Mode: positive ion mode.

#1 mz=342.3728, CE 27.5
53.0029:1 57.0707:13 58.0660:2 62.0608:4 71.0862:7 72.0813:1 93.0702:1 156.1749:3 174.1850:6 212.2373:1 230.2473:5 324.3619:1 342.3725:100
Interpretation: Fragment formulas: 174.1850 C10H24NO+, 71.0862 C5H11+, 57.0707 C4H9+. Ion C22H48NO+, likely [M+H]+ of C22H47NO; structure open. Likely class: Organonitrogen compounds. Confidence 0.98.
Possible structures for C22H47NO [M+H]+ (probability): 0.11 CCCCCCCCCCCCN(CCO)CCCCCCCC (in silico) | 0.89 other

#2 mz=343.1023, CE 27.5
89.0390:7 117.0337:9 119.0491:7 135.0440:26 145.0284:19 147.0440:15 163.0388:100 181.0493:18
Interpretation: Ion formula C15H19O9+; adduct and structure open. Likely class: Cinnamic acids and derivatives. Confidence 1.00.

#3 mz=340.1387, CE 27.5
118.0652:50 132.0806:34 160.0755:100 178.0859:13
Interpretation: Assigned ions: 160.0755 C10H10NO+, 118.0652 C8H8N+. Ion formula C16H22NO7+; adduct and structure open. Confidence 1.00.

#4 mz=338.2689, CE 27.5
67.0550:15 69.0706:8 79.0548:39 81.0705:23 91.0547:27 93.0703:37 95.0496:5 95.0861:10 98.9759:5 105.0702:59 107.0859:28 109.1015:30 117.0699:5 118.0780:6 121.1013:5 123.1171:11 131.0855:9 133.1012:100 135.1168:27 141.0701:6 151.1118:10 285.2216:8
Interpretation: Ion C20H36NO3+, likely [M+NH4]+ of C20H32O3; structure open. Confidence 0.94.

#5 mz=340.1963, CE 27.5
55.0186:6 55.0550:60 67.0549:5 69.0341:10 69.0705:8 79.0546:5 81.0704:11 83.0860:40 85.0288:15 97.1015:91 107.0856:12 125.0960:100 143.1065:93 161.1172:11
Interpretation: Ion C14H30NO8+, likely [M+NH4]+ of C14H26O8; structure open. Likely class: Fatty Acyls. Confidence 0.99.

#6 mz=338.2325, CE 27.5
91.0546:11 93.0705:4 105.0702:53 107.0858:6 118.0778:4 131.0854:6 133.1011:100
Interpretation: Ion formula C19H32NO4+; adduct and structure open. Confidence 0.98.

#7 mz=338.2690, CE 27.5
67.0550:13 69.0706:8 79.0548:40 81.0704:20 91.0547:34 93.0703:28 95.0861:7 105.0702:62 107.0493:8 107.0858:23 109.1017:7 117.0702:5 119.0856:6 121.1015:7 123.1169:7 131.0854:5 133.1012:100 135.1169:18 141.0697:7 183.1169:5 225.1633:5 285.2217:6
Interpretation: Ion C20H36NO3+, likely [M+NH4]+ of C20H32O3; structure open. Confidence 0.94.

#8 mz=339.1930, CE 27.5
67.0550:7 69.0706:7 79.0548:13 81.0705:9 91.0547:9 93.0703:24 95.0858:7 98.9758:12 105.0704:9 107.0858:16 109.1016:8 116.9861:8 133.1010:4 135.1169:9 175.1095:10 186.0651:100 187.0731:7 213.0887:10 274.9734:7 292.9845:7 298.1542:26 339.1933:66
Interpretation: Main product ions: 107.0858 C8H11+, 93.0703 C7H9+. Ion C20H28NaO3+, likely [M+Na]+ of C20H28O3; structure open. Confidence 0.99.

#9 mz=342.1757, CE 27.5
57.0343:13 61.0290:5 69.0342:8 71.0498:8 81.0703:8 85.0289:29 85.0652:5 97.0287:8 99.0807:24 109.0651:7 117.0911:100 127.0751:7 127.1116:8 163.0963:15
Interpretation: Ion C13H28NO9+, likely [M+NH4]+ of C13H24O9; structure open. Likely class: Fatty Acyls. Confidence 0.99.

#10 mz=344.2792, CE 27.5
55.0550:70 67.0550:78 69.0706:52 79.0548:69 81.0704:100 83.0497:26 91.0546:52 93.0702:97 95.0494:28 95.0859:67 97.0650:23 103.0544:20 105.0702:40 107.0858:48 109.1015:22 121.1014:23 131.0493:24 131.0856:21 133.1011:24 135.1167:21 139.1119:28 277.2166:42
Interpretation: Ion C19H38NO4+, likely [M+NH4]+ of C19H34O4; structure open. Likely class: Fatty Acyls. Confidence 0.95.

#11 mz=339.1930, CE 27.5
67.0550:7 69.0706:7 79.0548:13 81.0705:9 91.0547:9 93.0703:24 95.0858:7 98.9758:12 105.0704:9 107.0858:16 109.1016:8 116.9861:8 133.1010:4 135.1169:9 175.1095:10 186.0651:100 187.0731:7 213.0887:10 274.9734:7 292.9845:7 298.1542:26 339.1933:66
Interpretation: Ion C20H28NaO3+, likely [M+Na]+ of C20H28O3; structure open. Confidence 0.99.

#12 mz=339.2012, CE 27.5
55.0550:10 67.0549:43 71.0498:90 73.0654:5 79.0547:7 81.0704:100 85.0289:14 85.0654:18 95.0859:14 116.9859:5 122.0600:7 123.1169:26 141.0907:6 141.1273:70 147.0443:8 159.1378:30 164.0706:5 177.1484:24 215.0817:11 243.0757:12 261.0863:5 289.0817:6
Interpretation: Peaks explained: 141.1273 C9H17O+, 81.0704 C6H9+, 71.0498 C4H7O+, 67.0549 C5H7+. Ion C15H31O8+, likely [M+H]+ of C15H30O8; structure open. Likely class: Fatty Acyls. Confidence 0.97.

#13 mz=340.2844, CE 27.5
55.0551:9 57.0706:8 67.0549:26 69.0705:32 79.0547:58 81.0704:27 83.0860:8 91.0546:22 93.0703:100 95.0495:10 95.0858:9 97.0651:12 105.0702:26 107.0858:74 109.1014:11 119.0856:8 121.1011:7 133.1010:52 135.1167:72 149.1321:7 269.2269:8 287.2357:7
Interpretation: Ion C20H38NO3+, likely [M+NH4]+ of C20H34O3; structure open. Confidence 0.91.

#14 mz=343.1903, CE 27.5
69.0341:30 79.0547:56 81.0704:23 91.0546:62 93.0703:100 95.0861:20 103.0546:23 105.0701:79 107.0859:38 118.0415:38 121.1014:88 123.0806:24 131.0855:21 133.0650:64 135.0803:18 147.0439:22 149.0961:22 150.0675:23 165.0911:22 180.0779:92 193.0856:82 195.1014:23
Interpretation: Ion formula C21H27O4+; adduct and structure open. Confidence 0.99.

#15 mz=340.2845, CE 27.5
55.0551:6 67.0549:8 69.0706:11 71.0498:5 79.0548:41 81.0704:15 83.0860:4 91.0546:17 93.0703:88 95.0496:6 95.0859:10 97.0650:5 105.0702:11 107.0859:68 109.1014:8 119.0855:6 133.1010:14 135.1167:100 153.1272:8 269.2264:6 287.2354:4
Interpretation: Assigned ions: 135.1167 C10H15+, 107.0859 C8H11+, 93.0703 C7H9+, 91.0546 C7H7+, 81.0704 C6H9+, 79.0548 C6H7+. Ion C20H38NO3+, likely [M+NH4]+ of C20H34O3; structure open. Confidence 0.93.

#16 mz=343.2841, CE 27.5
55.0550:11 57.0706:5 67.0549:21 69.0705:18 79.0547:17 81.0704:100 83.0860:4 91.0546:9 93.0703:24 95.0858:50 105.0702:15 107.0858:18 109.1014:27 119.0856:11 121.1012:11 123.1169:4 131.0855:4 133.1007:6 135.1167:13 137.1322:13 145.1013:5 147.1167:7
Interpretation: Ion C20H39O4+, likely [M+H]+ of C20H38O4; structure open. Confidence 0.76.

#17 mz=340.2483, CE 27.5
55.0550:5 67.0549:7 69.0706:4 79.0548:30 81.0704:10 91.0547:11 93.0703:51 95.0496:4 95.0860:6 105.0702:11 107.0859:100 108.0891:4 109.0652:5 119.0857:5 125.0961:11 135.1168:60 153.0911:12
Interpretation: Ion C19H34NO4+, likely [M+NH4]+ of C19H30O4; structure open. Confidence 0.98.

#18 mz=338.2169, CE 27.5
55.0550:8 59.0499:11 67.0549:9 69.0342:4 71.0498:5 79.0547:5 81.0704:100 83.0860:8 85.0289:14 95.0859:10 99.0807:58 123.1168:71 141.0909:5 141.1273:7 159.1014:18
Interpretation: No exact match. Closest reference: 2-[(2E)-4-hydroxy-3,7-dimethylocta-2,6-dienoxy]-6-(hydroxymethyl)oxane-3,4,5-triol, CC(C)=CCC(O)C(C)=CCOC1OC(CO)C(O)C(O)C1O ([M+NH4]+ 350.2173), shifted by -12.0000 (-C). Formula C15H28O7, [M+NH4]+. The scaffold is a hypothesis.

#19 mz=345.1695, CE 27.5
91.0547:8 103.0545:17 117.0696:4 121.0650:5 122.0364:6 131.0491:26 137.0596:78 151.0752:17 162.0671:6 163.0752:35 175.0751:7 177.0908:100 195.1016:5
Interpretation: Ion formula C20H25O5+; adduct and structure open. Confidence 1.00.

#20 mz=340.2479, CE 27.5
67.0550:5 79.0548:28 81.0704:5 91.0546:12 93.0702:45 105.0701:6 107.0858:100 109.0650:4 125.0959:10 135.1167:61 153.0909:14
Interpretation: Main product ions: 135.1167 C10H15+, 107.0858 C8H11+, 93.0702 C7H9+, 79.0548 C6H7+. Ion C19H34NO4+, likely [M+NH4]+ of C19H30O4; structure open. Confidence 0.98.

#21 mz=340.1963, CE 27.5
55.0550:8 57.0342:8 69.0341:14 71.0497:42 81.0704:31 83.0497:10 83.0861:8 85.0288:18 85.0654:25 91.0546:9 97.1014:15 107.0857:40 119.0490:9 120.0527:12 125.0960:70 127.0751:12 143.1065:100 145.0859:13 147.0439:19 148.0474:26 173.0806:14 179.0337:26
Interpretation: Ion C14H30NO8+, likely [M+NH4]+ of C14H26O8; structure open. Confidence 0.96.

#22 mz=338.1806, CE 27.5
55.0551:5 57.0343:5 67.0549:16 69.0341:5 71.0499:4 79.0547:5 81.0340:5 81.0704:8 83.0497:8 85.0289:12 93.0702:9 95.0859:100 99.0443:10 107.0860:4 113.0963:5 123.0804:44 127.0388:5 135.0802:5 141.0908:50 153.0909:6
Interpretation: Main product ions: 141.0908 C8H13O2+, 123.0804 C8H11O+, 99.0443 C5H7O2+, 95.0859 C7H11+, 85.0289 C4H5O2+, 67.0549 C5H7+. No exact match. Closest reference: [(2S,3R,4S,5S,6R)-3,4,5-trihydroxy-6-(hydroxymethyl)oxan-2-yl] (2E,6E)-8-hydroxy-2,6-dimethylocta-2,6-dienoate, CC(=CCO)CCC=C(C)C(=O)OC1OC(CO)C(O)C(O)C1O ([M+NH4]+ 364.1966), shifted by -26.0157 (-C2H2). Ion C14H28NO8+, neutral C14H24O8. Suggests C2H2 fewer. Treat the relationship as a lead only.

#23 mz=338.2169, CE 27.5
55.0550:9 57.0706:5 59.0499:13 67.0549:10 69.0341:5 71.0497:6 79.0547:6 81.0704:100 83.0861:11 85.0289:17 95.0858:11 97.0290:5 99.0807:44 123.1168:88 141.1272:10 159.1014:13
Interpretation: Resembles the [M+NH4]+ spectrum of 2-[(2E)-4-hydroxy-3,7-dimethylocta-2,6-dienoxy]-6-(hydroxymethyl)oxane-3,4,5-triol (CC(C)=CCC(O)C(C)=CCOC1OC(CO)C(O)C(O)C1O, m/z 350.2173); the precursor differs by -C. Likely C15H28O7, observed as [M+NH4]+. The formula is firmer than the structure.

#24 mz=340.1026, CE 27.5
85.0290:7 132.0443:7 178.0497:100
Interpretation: Fragments: 178.0497 C9H8NO3+, 132.0443 C8H6NO+, 85.0290 C4H5O2+. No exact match. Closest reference: Esculin, O=c1ccc2cc(OC3OC(CO)C(O)C(O)C3O)c(O)cc2o1 ([M+H]+ 341.0867), shifted by -0.9840 (+HN -O). Formula C15H17NO8, [M+H]+. The formula is firmer than the structure.

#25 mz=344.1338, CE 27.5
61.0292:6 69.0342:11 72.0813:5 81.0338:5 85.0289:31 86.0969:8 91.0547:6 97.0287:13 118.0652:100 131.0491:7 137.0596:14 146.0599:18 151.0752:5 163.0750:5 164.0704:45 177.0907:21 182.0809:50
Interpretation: Ion formula C15H22NO8+; adduct and structure open. Confidence 1.00.

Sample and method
Species named by the depositors: Illicium henryi
Mass spectrometer: Q Exactive
Dataset: Reference metabolome of Illicium henryi, several tissues, redundant spectra removed
